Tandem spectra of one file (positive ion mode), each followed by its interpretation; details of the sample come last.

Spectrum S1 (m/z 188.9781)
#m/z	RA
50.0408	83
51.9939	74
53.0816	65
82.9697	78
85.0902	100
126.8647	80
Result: No confident match or formula. Retention time: 8.0 min. Collision energy 50.

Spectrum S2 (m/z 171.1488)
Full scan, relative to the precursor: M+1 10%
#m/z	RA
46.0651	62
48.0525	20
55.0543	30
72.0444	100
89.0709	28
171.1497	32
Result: Ion C9H19N2O+, likely [M+H]+ of C9H18N2O; structure open. Likely class: Organic carbonic acids and derivatives. Retention time: 8.0 min. Collision energy 50.
Peak formulas, by exact mass: 46.0651 = C2H8N+; 55.0543 = C4H7+; 72.0444 = C3H6NO+ (C6H13N lost); 89.0709 = C3H9N2O+ (C6H10 lost); 171.1497 = C9H19N2O+ (precursor)
Ranked candidates for C9H18N2O [M+H]+: 3-Cyclohexyl-1,1-dimethylurea, CN(C)C(=O)NC1CCCCC1 (31%); none of these (69%)

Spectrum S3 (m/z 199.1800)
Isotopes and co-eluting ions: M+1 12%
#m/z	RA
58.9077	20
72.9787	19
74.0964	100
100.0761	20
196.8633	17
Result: Ion formula C11H23N2O+; adduct and structure open. Likely class: Organic carbonic acids and derivatives. Retention time: 8.0 min. Collision energy 50.
Peak formulas, by exact mass: 74.0964 = C4H12N+; 100.0761 = C5H10NO+ (C6H13N lost)
Ranked candidates for C11H22N2O [M+H]+: 3-cyclohexyl-1,1-diethylurea, CCN(CC)C(=O)NC1CCCCC1 (26%); none of these (74%)

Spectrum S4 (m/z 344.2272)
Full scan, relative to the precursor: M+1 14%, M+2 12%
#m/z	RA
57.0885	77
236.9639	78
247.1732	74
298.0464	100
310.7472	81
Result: Unassigned. Retention time: 8.0 min. Collision energy 50.

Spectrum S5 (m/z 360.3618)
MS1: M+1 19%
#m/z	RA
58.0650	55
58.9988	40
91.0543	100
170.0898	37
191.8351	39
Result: Ion formula C25H46N+; adduct and structure open. Likely class: Benzene and substituted derivatives. Retention time: 8.0 min. Collision energy 50.
Peak formulas, by exact mass: 58.0650 = C3H8N+; 91.0543 = C7H7+

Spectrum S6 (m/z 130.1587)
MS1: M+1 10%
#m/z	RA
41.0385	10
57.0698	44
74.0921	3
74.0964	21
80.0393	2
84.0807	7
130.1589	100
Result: Ion formula C8H20N+; adduct and structure open. Retention time: 8.0 min. Collision energy 50.
Peak formulas, by exact mass: 41.0385 = C3H5+ (C5H15N lost); 57.0698 = C4H9+ (C4H11N lost); 74.0964 = C4H12N+ (C4H8 lost); 130.1589 = C8H20N+ (precursor)

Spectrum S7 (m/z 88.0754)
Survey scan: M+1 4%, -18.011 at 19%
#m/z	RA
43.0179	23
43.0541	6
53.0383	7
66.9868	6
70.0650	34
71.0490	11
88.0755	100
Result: Ion C4H10NO+, likely [M+H]+ of C4H9NO; structure open. Retention time: 8.0 min. Collision energy 50.
Peak formulas, by exact mass: 43.0179 = C2H3O+ (C2H7N lost); 43.0541 = C3H7+ (CH3NO lost); 53.0383 = C4H5+ (H2O + NH3 lost); 70.0650 = C4H8N+ (H2O lost); 71.0490 = C4H7O+ (NH3 lost); 88.0755 = C4H10NO+ (precursor)
Ranked candidates for C4H9NO [M+H]+: 3-aminobutan-2-one, CC(=O)C(C)N (18%); none of these (82%)

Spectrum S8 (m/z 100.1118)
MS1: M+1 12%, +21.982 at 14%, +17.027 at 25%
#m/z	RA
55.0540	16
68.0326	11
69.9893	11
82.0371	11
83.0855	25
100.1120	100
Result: Ion formula C6H14N+; adduct and structure open. Retention time: 8.0 min. Collision energy 50.
Peak formulas, by exact mass: 55.0540 = C4H7+ (C2H7N lost); 83.0855 = C6H11+ (NH3 lost); 100.1120 = C6H14N+ (precursor)

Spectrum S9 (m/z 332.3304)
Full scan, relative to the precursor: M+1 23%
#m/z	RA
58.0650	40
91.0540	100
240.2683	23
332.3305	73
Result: Ion formula C23H42N+; adduct and structure open. Likely class: Benzene and substituted derivatives. Retention time: 8.0 min. Collision energy 50.
Peak formulas, by exact mass: 58.0650 = C3H8N+; 91.0540 = C7H7+; 240.2683 = C16H34N+ (C7H8 lost); 332.3305 = C23H42N+ (precursor)

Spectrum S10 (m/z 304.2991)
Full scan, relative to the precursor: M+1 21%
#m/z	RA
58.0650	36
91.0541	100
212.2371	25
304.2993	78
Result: [M]+ of C21H38N: Benzododecinium, CCCCCCCCCCCC[N+](C)(C)Cc1ccccc1, or an isomer much like it. Likely class: Benzene and substituted derivatives. Retention time: 8.0 min. Collision energy 50.
Peak formulas, by exact mass: 58.0650 = C3H8N+; 91.0541 = C7H7+; 212.2371 = C14H30N+ (C7H8 lost); 304.2993 = C21H38N+ (precursor)
Ranked candidates for C21H38N [M]+: Benzododecinium, CCCCCCCCCCCC[N+](C)(C)Cc1ccccc1 (97%); none of these (3%)

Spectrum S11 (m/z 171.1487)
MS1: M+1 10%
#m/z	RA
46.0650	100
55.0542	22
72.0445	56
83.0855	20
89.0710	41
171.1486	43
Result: 3-Cyclohexyl-1,1-dimethylurea, CN(C)C(=O)NC1CCCCC1; C9H18N2O, [M+H]+. No standard was run. Likely class: Organic carbonic acids and derivatives. Retention time: 8.0 min. Collision energy 50.
Peak formulas, by exact mass: 46.0650 = C2H8N+; 55.0542 = C4H7+; 72.0445 = C3H6NO+ (C6H13N lost); 83.0855 = C6H11+ (C3H8N2O lost); 89.0710 = C3H9N2O+ (C6H10 lost); 171.1486 = C9H19N2O+ (precursor)
Ranked candidates for C9H18N2O [M+H]+: 3-Cyclohexyl-1,1-dimethylurea, CN(C)C(=O)NC1CCCCC1 (92%); none of these (8%)

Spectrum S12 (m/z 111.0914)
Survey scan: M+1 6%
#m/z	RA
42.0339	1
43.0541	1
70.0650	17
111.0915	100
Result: Ion formula C6H11N2+; adduct and structure open. Retention time: 8.1 min. Collision energy 50.
Peak formulas, by exact mass: 42.0339 = C2H4N+ (C4H7N lost); 43.0541 = C3H7+ (C3H4N2 lost); 70.0650 = C4H8N+ (C2H3N lost); 111.0915 = C6H11N2+ (precursor)

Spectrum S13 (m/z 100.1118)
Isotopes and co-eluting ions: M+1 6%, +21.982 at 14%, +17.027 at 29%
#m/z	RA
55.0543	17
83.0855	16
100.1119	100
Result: Ion formula C6H14N+; adduct and structure open. Retention time: 8.1 min. Collision energy 50.
Peak formulas, by exact mass: 55.0543 = C4H7+ (C2H7N lost); 83.0855 = C6H11+ (NH3 lost); 100.1119 = C6H14N+ (precursor)

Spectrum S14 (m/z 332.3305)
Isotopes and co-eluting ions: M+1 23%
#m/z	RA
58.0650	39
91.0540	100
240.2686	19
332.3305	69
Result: Ion formula C23H42N+; adduct and structure open. Likely class: Benzene and substituted derivatives. Retention time: 8.1 min. Collision energy 50.
Peak formulas, by exact mass: 58.0650 = C3H8N+; 91.0540 = C7H7+; 240.2686 = C16H34N+ (C7H8 lost); 332.3305 = C23H42N+ (precursor)

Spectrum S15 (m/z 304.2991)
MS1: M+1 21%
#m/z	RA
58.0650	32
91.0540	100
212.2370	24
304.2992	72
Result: [M]+ of C21H38N: Benzododecinium, CCCCCCCCCCCC[N+](C)(C)Cc1ccccc1, or an isomer much like it. Likely class: Benzene and substituted derivatives. Retention time: 8.1 min. Collision energy 50.
Peak formulas, by exact mass: 58.0650 = C3H8N+; 91.0540 = C7H7+; 212.2370 = C14H30N+ (C7H8 lost); 304.2992 = C21H38N+ (precursor)
Ranked candidates for C21H38N [M]+: Benzododecinium, CCCCCCCCCCCC[N+](C)(C)Cc1ccccc1 (97%); none of these (3%)

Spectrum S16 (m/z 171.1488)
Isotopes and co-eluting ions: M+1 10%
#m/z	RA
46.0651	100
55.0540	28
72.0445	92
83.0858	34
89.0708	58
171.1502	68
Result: 3-Cyclohexyl-1,1-dimethylurea, CN(C)C(=O)NC1CCCCC1; C9H18N2O, [M+H]+. No standard was run. Likely class: Organic carbonic acids and derivatives. Retention time: 8.1 min. Collision energy 50.
Peak formulas, by exact mass: 46.0651 = C2H8N+; 55.0540 = C4H7+; 72.0445 = C3H6NO+ (C6H13N lost); 83.0858 = C6H11+ (C3H8N2O lost); 89.0708 = C3H9N2O+ (C6H10 lost); 171.1502 = C9H19N2O+ (precursor)
Ranked candidates for C9H18N2O [M+H]+: 3-Cyclohexyl-1,1-dimethylurea, CN(C)C(=O)NC1CCCCC1 (92%); none of these (8%)

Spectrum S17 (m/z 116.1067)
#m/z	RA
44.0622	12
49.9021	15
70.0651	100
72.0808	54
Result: Ion formula C6H14NO+; adduct and structure open. Retention time: 8.1 min. Collision energy 50.
Peak formulas, by exact mass: 70.0651 = C4H8N+ (C2H6O lost); 72.0808 = C4H10N+ (C2H4O lost)

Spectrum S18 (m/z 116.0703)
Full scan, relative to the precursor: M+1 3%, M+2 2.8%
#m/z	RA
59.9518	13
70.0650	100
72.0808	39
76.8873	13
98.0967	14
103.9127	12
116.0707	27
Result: Proline, O=C(O)C1CCCN1; C5H9NO2, [M+H]+. No standard was run. Likely class: Carboxylic acids and derivatives. Retention time: 8.1 min. Collision energy 50.
Peak formulas, by exact mass: 70.0650 = C4H8N+ pyrrolinium (proline/pyrrolidine immonium); 72.0808 = C4H10N+ (CO2 lost); 116.0707 = C5H10NO2+ (precursor)
Ranked candidates for C5H9NO2 [M+H]+: Proline, O=C(O)C1CCCN1 (92%); none of these (8%)

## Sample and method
MS platform: Thermo Orbitrap Exploris 240
Sample metadata: run type: blank
Data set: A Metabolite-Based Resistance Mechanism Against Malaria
